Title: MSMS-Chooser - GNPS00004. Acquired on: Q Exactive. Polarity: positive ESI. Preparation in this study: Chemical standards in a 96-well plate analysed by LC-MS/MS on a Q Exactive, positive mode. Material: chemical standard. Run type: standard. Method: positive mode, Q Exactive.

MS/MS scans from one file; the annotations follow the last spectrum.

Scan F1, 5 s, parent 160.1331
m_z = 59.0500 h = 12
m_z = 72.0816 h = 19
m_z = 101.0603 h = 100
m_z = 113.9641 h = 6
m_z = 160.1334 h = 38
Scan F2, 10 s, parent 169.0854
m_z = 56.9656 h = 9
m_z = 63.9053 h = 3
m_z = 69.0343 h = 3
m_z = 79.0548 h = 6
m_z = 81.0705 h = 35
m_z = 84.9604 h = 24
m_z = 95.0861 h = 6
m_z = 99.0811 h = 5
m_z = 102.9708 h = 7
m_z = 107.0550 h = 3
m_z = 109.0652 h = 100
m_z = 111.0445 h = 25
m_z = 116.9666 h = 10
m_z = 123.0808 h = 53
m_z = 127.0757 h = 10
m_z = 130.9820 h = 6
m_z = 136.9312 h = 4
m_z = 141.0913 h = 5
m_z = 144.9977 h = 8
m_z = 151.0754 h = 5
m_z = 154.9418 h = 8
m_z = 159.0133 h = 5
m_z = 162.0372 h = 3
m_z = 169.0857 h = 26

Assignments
F1 (160.1331): The ion is C8H18NO2+.
Assigned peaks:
  160.1334 precursor
  101.0603 C5H9O2+ (C3H9N lost)
  72.0816 C4H10N+ (C4H8O2 lost)
  59.0500 C3H7O+
F2 (169.0854): C9H13O3+; most likely C9H12O3 as [M+H]+. No structure assigned. Confidence 0.90.
Ranked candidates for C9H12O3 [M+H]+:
  3-methyl-2-(3-oxobutyl)-2H-furan-5-one, CC(=O)CCC1OC(=O)C=C1C, p=18%
  3,5-dimethyl-5-(2-oxopropyl)furan-2-one, CC(=O)CC1(C)C=C(C)C(=O)O1, p=14%
  CC(=O)CCC1=C(C)COC1=O (in silico), p=7%
  CC(=O)CC1OC(=O)C(C)=C1C (in silico), p=3%
  not listed, p=58%
Assigned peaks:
  169.0857 precursor
  151.0754 C9H11O2+ (H2O lost)
  141.0913 C8H13O2+ (CO lost)
  127.0757 C7H11O2+ (C2H2O lost)
  123.0808 C8H11O+ (CH2O2 lost)
  111.0445 C6H7O2+ (C3H6O lost)
  109.0652 C7H9O+ (C2H4O2 lost)
  99.0811 C6H11O+ (C3H2O2 lost)
  95.0861 C7H11+ (C2H2O3 lost)
  81.0705 C6H9+ (C3H4O3 lost)
  79.0548 C6H7+ (C3H6O3 lost)
